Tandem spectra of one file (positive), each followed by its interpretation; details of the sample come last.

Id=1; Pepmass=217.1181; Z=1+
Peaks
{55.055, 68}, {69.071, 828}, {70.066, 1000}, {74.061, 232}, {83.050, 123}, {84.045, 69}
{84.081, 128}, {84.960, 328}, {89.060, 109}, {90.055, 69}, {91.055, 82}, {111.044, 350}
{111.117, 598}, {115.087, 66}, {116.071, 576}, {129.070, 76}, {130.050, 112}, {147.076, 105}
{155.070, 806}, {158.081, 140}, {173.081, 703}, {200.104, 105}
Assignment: Likely formula C9H16N2O4 ([M+H]+, ion C9H17N2O4+). Likely class: Carboxylic acids and derivatives. (p = 0.94). Observed at 82 s.
Peaks: 55.055 C4H7+; 69.071 C5H9+; 70.066 C4H8N+; 74.061 C3H8NO+; 83.050 C5H7O+; 84.045 C4H6NO+; 84.081 C5H10N+; 89.060 C4H9O2+; 90.055 C3H8NO2+; 91.055 C7H7+; 111.044 C6H7O2+; 111.117 C8H15+; 115.087 C5H11N2O+; 116.071 C5H10NO2+; 130.050 C5H8NO3+ loss of C4H9NO; 147.076 C5H11N2O3+ loss of C4H6O; 155.070 C8H11O3+ loss of CH6N2O; 158.081 C7H12NO3+ loss of C2H5NO; 173.081 C8H13O4+ loss of CH4N2

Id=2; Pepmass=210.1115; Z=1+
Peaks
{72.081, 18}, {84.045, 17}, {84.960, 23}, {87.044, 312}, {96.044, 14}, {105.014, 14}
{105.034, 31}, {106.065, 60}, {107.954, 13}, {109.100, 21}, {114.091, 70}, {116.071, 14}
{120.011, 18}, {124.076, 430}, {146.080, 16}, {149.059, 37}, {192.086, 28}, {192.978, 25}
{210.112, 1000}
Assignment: Composition C11H16NO3+; not identified further. (p = 0.99). Observed at 84 s.
Peaks: 72.081 C4H10N+; 87.044 C4H7O2+; 105.034 C7H5O+; 106.065 C7H8N+; 109.100 C8H13+; 114.091 C6H12NO+ loss of C5H4O2; 124.076 C7H10NO+ loss of C4H6O2; 149.059 C9H9O2+ loss of C2H7NO; 210.112 C11H16NO3+ (precursor)

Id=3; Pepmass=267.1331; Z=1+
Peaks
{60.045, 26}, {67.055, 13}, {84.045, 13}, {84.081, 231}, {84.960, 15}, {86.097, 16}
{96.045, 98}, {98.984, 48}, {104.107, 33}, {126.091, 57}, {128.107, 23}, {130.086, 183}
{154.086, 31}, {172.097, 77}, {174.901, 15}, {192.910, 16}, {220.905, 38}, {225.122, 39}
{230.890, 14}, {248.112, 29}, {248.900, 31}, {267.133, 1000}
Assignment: Composition C13H19N2O4+; not identified further. Likely class: Carboxylic acids and derivatives. (p = 0.96). Observed at 85 s.
Peaks: 60.045 C2H6NO+; 67.055 C5H7+; 84.045 C4H6NO+; 84.081 C5H10N+; 86.097 C5H12N+; 96.045 C5H6NO+; 104.107 C5H14NO+; 126.091 C7H12NO+; 128.107 C7H14NO+; 130.086 C6H12NO2+; 154.086 C8H12NO2+; 172.097 C8H14NO3+ loss of C5H5NO; 225.122 C11H17N2O3+ loss of C2H2O; 267.133 C13H19N2O4+ (precursor)
Ranked candidates for C13H18N2O4 [M+H]+: CC(=O)NC(CCCCn1ccc(=O)cc1)C(=O)O (in silico), p=12%; CC(=O)NC(CCCC[n+]1cccc(O)c1)C(=O)[O-] (in silico), p=3%; something else, p=85%

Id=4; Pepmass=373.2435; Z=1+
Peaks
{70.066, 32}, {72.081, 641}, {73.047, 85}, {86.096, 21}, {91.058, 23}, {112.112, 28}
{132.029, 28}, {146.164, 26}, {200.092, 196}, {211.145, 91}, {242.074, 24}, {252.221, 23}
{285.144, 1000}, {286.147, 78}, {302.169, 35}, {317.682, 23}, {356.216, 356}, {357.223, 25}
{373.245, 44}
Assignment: Likely formula C17H32N4O5 ([M+H]+, ion C17H33N4O5+). Likely class: Carboxylic acids and derivatives. (p = 0.99). Observed at 85 s.
Peaks: 72.081 C4H10N+; 200.092 C9H14NO4+; 211.145 C11H19N2O2+; 285.144 C13H21N2O5+ loss of C4H12N2; 373.245 C17H33N4O5+ (precursor)
Ranked candidates for C17H32N4O5 [M+H]+: Kojistatin A, CCC(C)C(NC(=O)C1OC1C(=O)O)C(=O)NCCCCNCCCN, p=19%; CC(C)CC(NC(=O)C1OC1C(=O)O)C(=O)N(CCCN)CCCCN, p=10%; CCC(C)C(NC(=O)C1OC1C(=O)O)C(=O)NCCCNCCCCN (in silico), p=6%; something else, p=65%

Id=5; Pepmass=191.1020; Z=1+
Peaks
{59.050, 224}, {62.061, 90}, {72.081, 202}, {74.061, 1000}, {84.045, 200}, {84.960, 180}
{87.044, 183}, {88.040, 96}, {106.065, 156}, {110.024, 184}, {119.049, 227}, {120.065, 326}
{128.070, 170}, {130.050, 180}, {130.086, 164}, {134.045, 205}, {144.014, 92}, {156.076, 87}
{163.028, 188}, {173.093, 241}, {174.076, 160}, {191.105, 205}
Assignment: Likely formula C7H14N2O4 ([M+H]+, ion C7H15N2O4+). (p = 0.92). Observed at 86 s.
Peaks: 59.050 C3H7O+; 62.061 C2H8NO+; 72.081 C4H10N+; 74.061 C3H8NO+; 84.045 C4H6NO+; 87.044 C4H7O2+; 88.040 C3H6NO2+; 110.024 C5H4NO2+ loss of C2H11NO2; 120.065 C4H10NO3+ loss of C3H5NO; 128.070 C6H10NO2+ loss of CH5NO2; 130.050 C5H8NO3+ loss of C2H7NO; 130.086 C6H12NO2+ loss of CH3NO2; 134.045 C4H8NO4+ loss of C3H7N; 173.093 C7H13N2O3+ loss of H2O; 174.076 C7H12NO4+ loss of NH3

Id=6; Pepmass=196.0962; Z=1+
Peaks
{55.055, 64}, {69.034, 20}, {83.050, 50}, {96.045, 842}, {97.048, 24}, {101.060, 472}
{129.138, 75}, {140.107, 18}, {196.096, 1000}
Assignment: Composition C10H14NO3+; not identified further. (p = 0.99). Observed at 87 s.
Peaks: 55.055 C4H7+; 83.050 C5H7O+; 96.045 C5H6NO+; 101.060 C5H9O2+ loss of C5H5NO; 196.096 C10H14NO3+ (precursor)
Ranked candidates for C10H13NO3 [M+H]+: 5-(4-oxo-1-pyridinyl)pentanoic acid, O=C(O)CCCCn1ccc(=O)cc1, p=14%; O=C([O-])CCCC[n+]1cccc(O)c1 (in silico), p=3%; something else, p=83%

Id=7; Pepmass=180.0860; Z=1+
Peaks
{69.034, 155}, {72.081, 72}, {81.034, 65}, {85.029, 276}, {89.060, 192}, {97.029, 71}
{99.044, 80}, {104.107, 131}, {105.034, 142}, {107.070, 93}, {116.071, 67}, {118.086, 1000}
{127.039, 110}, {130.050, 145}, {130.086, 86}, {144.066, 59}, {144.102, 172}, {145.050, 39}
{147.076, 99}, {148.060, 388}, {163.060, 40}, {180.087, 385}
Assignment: Likely formula C6H13NO5 ([M+H]+, ion C6H14NO5+). (p = 0.85). Observed at 91 s.
Peaks: 69.034 C4H5O+; 72.081 C4H10N+; 81.034 C5H5O+ loss of CH9NO4; 85.029 C4H5O2+ loss of C2H9NO3; 89.060 C4H9O2+ loss of C2H5NO3; 97.029 C5H5O2+ loss of CH9NO3; 99.044 C5H7O2+ loss of CH7NO3; 107.070 C4H11O3+ loss of C2H3NO2; 116.071 C5H10NO2+ loss of CH2O2 + H2O; 118.086 C5H12NO2+ loss of CH2O3; 127.039 C6H7O3+ loss of 2 H2O + NH3; 130.050 C5H8NO3+ loss of CH6O2; 144.066 C6H10NO3+ loss of 2 H2O; 148.060 C5H10NO4+ loss of CH4O; 163.060 C6H11O5+ loss of NH3; 180.087 C6H14NO5+ (precursor)
Ranked candidates: 1,6-anhydro-b-glucose, OC1C2COC(O2)C(O)C1O as [M+NH4]+, p=17%; 2-amino-6-(hydroxymethyl)oxane-3,4,5-triol, NC1OC(CO)C(O)C(O)C1O as [M+H]+, p=6%; something else, p=77%

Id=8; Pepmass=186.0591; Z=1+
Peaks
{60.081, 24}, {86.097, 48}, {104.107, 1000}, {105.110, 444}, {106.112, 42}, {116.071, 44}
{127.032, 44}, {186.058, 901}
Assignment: Unassigned. Observed at 94 s.

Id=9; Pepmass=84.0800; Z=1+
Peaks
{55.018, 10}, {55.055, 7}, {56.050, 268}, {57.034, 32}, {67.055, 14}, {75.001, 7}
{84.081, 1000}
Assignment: Composition C5H10N+; not identified further. (p = 1.00). Observed at 95 s.
Peaks: 56.050 C3H6N+ loss of C2H4; 67.055 C5H7+ loss of NH3; 84.081 C5H10N+ (precursor)
Ranked candidates: Prolinol, OCC1CCCN1 as [M+H-H2O]+, p=26%; piperidin-3-ol, OC1CCCNC1 as [M+H-H2O]+, p=10%; Tetrahydropyridine, C1=CNCCC1 as [M+H]+, p=5%; something else, p=59%

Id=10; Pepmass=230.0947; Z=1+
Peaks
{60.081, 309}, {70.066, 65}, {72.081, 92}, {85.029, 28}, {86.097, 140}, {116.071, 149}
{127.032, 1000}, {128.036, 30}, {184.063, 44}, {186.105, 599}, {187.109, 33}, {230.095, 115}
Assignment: C9H16N3O2S, seen as [M]+. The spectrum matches Ergothioneine, [nH]1c(CC(C(=O)O)[N+](C)(C)C)c[nH]c1=S (MSI level 2). Compound class: Organic acids and derivatives > Carboxylic acids and derivatives. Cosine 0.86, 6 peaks. Observed at 102 s.
Peaks: 60.081 C3H10N+ protonated trimethylamine; 127.032 C5H7N2S+; 186.105 C8H16N3S+ loss of CO2; 230.095 C9H16N3O2S+ (precursor)

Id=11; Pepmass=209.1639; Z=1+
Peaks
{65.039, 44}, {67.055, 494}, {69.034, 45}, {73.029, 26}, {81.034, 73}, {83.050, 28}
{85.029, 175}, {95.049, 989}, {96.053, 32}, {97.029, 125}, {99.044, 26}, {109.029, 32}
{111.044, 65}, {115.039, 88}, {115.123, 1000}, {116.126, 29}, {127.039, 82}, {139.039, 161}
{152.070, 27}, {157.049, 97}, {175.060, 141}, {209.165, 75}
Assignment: Likely formula C12H20N2O ([M+H]+, ion C12H21N2O+). (p = 0.94). Observed at 102 s.
Peaks: 65.039 C5H5+; 67.055 C5H7+; 69.034 C4H5O+; 81.034 C5H5O+; 95.049 C6H7O+; 115.123 C6H15N2+ loss of C6H6O; 209.165 C12H21N2O+ (precursor)
Ranked candidates for C12H20N2O [M+H]+: 1-(2,6-dimethylpiperazin-1-yl)hexa-2,4-dien-1-one, CC=CC=CC(=O)N1C(C)CNCC1C, p=14%; 1-[(2R,5S)-2,5-dimethylpiperazin-1-yl]hexa-2,4-dien-1-one, CC=CC=CC(=O)N1CC(C)NCC1C, p=11%; 1-(3,5-dimethylpiperazin-1-yl)hexa-2,4-dien-1-one, CC=CC=CC(=O)N1CC(C)NC(C)C1, p=4%; something else, p=71%

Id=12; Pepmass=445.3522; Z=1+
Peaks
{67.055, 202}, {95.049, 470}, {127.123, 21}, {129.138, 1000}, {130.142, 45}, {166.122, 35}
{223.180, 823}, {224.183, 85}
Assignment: Composition C26H45N4O2+; not identified further. (p = 0.98). Observed at 103 s.
Peaks: 67.055 C5H7+; 95.049 C6H7O+; 129.138 C7H17N2+; 223.180 C13H23N2O+

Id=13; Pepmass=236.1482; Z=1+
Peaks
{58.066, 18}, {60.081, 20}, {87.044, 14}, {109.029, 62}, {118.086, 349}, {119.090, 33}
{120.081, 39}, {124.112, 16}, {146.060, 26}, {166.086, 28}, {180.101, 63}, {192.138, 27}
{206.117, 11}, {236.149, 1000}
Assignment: Likely formula C10H22NO5 ([M]+, ion C10H22NO5+). (p = 0.91). Observed at 103 s.
Peaks: 58.066 C3H8N+; 60.081 C3H10N+; 87.044 C4H7O2+; 109.029 C6H5O2+; 118.086 C5H12NO2+; 120.081 C8H10N+; 124.112 C8H14N+; 166.086 C9H12NO2+ loss of CH10O3; 236.149 C10H22NO5+ (precursor)
Ranked candidates for C10H22NO5 [M]+: C[N+](C)(C)CC(=O)OCC(CO)(CO)CO (in silico), p=20%; something else, p=80%

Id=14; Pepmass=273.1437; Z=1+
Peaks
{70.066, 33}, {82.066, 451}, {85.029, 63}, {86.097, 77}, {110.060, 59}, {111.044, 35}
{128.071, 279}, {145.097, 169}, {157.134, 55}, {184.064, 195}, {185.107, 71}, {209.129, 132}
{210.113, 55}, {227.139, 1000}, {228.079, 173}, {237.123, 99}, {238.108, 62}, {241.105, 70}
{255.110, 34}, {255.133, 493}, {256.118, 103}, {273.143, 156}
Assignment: Likely formula C12H20N2O5 ([M+H]+, ion C12H21N2O5+). Likely class: Carboxylic acids and derivatives. (p = 0.82). Observed at 103 s.
Peaks: 82.066 C5H8N+; 85.029 C4H5O2+; 86.097 C5H12N+; 110.060 C6H8NO+; 128.071 C6H10NO2+; 145.097 C6H13N2O2+; 157.134 C8H17N2O+; 209.129 C11H17N2O2+ loss of CH2O2 + H2O; 210.113 C11H16NO3+ loss of CH5NO2; 227.139 C11H19N2O3+ loss of CH2O2; 237.123 C12H17N2O3+ loss of 2 H2O; 238.108 C12H16NO4+ loss of H2O + NH3; 255.133 C12H19N2O4+ loss of H2O; 256.118 C12H18NO5+ loss of NH3; 273.143 C12H21N2O5+ (precursor)

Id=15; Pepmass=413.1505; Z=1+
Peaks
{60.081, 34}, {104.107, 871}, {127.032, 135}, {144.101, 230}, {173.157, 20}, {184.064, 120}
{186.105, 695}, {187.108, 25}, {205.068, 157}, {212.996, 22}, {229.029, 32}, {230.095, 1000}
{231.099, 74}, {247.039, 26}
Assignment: No annotation. Observed at 107 s.

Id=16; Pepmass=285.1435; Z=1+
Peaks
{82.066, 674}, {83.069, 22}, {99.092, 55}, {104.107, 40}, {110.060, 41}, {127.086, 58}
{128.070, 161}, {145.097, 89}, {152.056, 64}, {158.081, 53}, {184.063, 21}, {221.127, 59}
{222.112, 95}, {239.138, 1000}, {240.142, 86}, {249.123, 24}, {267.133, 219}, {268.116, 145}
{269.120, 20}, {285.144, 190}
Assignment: Likely formula C13H20N2O5 ([M+H]+, ion C13H21N2O5+). Likely class: Carboxylic acids and derivatives. (p = 0.76). Observed at 110 s.
Peaks: 82.066 C5H8N+; 99.092 C5H11N2+; 110.060 C6H8NO+; 127.086 C6H11N2O+; 128.070 C6H10NO2+; 145.097 C6H13N2O2+; 152.056 C4H10NO5+; 158.081 C7H12NO3+; 221.127 C12H17N2O2+ loss of CH2O2 + H2O; 222.112 C12H16NO3+ loss of CH5NO2; 239.138 C12H19N2O3+ loss of CH2O2; 267.133 C13H19N2O4+ loss of H2O; 285.144 C13H21N2O5+ (precursor)

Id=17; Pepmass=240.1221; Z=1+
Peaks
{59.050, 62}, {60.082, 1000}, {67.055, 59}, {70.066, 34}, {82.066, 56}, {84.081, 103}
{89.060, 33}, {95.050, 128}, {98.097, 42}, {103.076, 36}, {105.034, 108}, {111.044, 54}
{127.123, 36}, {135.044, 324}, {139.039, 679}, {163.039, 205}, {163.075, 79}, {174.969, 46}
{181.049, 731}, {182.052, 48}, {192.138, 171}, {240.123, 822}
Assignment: Composition C12H18NO4+; not identified further. Likely class: Carboxylic acids and derivatives. (p = 1.00). Observed at 112 s.
Peaks: 59.050 C3H7O+; 60.082 C3H10N+; 67.055 C5H7+; 82.066 C5H8N+; 84.081 C5H10N+; 95.050 C6H7O+; 98.097 C6H12N+; 105.034 C7H5O+; 111.044 C6H7O2+; 135.044 C8H7O2+; 139.039 C7H7O3+; 163.039 C9H7O3+ loss of C3H11NO; 163.075 C10H11O2+ loss of C2H7NO2; 181.049 C9H9O4+ loss of C3H9N; 240.123 C12H18NO4+ (precursor)
Ranked candidates for C12H17NO4 [M]+: 3-(3,4-dihydroxyphenyl)-2-(trimethylazaniumyl)propanoate, C[N+](C)(C)C(Cc1ccc(O)c(O)c1)C(=O)[O-], p=40%; something else, p=60%

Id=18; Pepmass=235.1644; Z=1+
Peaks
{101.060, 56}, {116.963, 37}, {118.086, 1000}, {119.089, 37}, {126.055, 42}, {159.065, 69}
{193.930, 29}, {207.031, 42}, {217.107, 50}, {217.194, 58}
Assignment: Composition C10H23N2O4+; not identified further. (p = 0.95). Observed at 124 s.
Peaks: 101.060 C5H9O2+; 118.086 C5H12NO2+; 126.055 C6H8NO2+

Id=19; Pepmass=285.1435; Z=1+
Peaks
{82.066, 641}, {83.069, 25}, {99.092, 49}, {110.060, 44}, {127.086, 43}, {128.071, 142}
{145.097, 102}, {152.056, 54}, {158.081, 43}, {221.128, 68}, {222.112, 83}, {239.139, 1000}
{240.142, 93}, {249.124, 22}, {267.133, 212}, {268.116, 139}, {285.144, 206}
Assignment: Likely formula C13H20N2O5 ([M+H]+, ion C13H21N2O5+). Likely class: Carboxylic acids and derivatives. (p = 0.76). Observed at 130 s.
Peaks: 82.066 C5H8N+; 99.092 C5H11N2+; 110.060 C6H8NO+; 127.086 C6H11N2O+; 128.071 C6H10NO2+; 145.097 C6H13N2O2+; 158.081 C7H12NO3+; 221.128 C12H17N2O2+ loss of CH2O2 + H2O; 222.112 C12H16NO3+ loss of CH5NO2; 239.139 C12H19N2O3+ loss of CH2O2; 267.133 C13H19N2O4+ loss of H2O; 285.144 C13H21N2O5+ (precursor)

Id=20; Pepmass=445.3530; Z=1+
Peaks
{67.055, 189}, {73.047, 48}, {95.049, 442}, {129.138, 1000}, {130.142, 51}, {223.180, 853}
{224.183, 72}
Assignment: Composition C26H45N4O2+; not identified further. (p = 0.98). Observed at 143 s.
Peaks: 67.055 C5H7+; 95.049 C6H7O+; 129.138 C7H17N2+; 223.180 C13H23N2O+

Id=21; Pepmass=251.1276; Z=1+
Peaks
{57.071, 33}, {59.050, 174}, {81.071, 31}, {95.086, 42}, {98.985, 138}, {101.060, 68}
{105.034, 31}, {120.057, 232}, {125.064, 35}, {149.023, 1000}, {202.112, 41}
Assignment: Likely formula C14H18O4 ([M+H]+, ion C14H19O4+). Likely class: Benzene and substituted derivatives. (p = 0.99). Observed at 162 s.
Peaks: 59.050 C3H7O+; 95.086 C7H11+; 101.060 C5H9O2+; 120.057 C8H8O+•; 149.023 C8H5O3+
Ranked candidates for C14H18O4 [M+H]+: Dipropyl phthalate, CCCOC(=O)c1ccccc1C(=O)OCCC, p=14%; 2-O-butyl 1-O-ethyl benzene-1,2-dicarboxylate, CCCCOC(=O)c1ccccc1C(=O)OCC, p=7%; Diisopropyl phthalate, CC(C)OC(=O)c1ccccc1C(=O)OC(C)C, p=4%; something else, p=75%

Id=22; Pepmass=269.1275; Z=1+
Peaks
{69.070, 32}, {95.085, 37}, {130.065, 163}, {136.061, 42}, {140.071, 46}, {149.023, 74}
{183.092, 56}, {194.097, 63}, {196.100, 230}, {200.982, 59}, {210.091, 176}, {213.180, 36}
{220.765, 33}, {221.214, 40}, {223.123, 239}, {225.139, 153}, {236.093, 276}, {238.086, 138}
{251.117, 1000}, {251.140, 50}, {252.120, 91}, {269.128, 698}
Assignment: Likely formula C16H16N2O2 ([M+H]+, ion C16H17N2O2+). (p = 0.86). Observed at 187 s.
Peaks: 130.065 C9H8N+; 140.071 C7H10NO2+; 183.092 C12H11N2+ loss of C4H6O2; 194.097 C14H12N+ loss of C2H5NO2; 196.100 C13H12N2+•; 210.091 C14H12NO+ loss of C2H5NO; 223.123 C15H15N2+ loss of CH2O2; 225.139 C15H17N2+ loss of CO2; 236.093 C15H12N2O+•; 238.086 C15H12NO2+ loss of CH5N; 251.117 C16H15N2O+ loss of H2O; 269.128 C16H17N2O2+ (precursor)
Ranked candidates for C16H16N2O2 [M+H]+: Rugulovasine B, CNC1Cc2c[nH]c3cccc(c23)C12C=C(C)C(=O)O2, p=48%; CC1=CC2(O)c3cccc4[nH]cc(c34)CC2N(C)C1=O, p=17%; something else, p=35%

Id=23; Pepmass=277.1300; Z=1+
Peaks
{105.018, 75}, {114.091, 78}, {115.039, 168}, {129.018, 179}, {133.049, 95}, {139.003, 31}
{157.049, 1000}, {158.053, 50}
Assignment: Composition C13H22KN2O2+; not identified further. Another ion of the same compound would help confirm this. (p = 0.90). Observed at 205 s.
Peaks: 114.091 C6H12NO+

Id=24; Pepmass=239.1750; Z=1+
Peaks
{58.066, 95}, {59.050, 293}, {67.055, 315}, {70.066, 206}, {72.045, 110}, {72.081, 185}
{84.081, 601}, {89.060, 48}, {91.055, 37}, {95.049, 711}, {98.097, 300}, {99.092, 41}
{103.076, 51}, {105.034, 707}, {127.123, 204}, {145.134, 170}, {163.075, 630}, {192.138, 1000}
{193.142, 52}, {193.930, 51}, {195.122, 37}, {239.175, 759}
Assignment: Composition C13H23N2O2+; not identified further. (p = 0.99). Observed at 206 s.
Peaks: 58.066 C3H8N+; 59.050 C3H7O+; 67.055 C5H7+; 70.066 C4H8N+; 72.045 C3H6NO+; 72.081 C4H10N+; 84.081 C5H10N+; 95.049 C6H7O+; 98.097 C6H12N+; 99.092 C5H11N2+; 103.076 C5H11O2+; 105.034 C7H5O+; 127.123 C7H15N2+; 145.134 C7H17N2O+ loss of C6H6O; 192.138 C12H18NO+ loss of CH5NO; 239.175 C13H23N2O2+ (precursor)

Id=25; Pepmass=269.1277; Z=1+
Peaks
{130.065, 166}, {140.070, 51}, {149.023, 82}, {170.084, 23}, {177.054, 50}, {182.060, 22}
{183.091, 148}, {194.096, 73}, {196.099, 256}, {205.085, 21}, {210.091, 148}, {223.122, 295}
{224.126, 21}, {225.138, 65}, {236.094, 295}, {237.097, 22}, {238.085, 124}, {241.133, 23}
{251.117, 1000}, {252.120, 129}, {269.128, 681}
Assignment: Likely formula C16H16N2O2 ([M+H]+, ion C16H17N2O2+). (p = 0.87). Observed at 251 s.
Peaks: 130.065 C9H8N+; 140.070 C7H10NO2+; 183.091 C12H11N2+ loss of C4H6O2; 194.096 C14H12N+ loss of C2H5NO2; 196.099 C13H12N2+•; 210.091 C14H12NO+ loss of C2H5NO; 223.122 C15H15N2+ loss of CH2O2; 225.138 C15H17N2+ loss of CO2; 236.094 C15H12N2O+•; 251.117 C16H15N2O+ loss of H2O; 269.128 C16H17N2O2+ (precursor)
Ranked candidates for C16H16N2O2 [M+H]+: Rugulovasine B, CNC1Cc2c[nH]c3cccc(c23)C12C=C(C)C(=O)O2, p=48%; CC1=CC2(O)c3cccc4[nH]cc(c34)CC2N(C)C1=O, p=17%; something else, p=35%

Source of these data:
Organisms in the study include: Bacteria, Fungi
Instrument: Q Exactive Plus
Study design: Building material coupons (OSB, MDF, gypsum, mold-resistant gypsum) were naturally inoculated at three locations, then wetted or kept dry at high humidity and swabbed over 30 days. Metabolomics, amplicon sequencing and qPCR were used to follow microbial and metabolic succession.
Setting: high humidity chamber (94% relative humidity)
Material: building material coupon swab
Study: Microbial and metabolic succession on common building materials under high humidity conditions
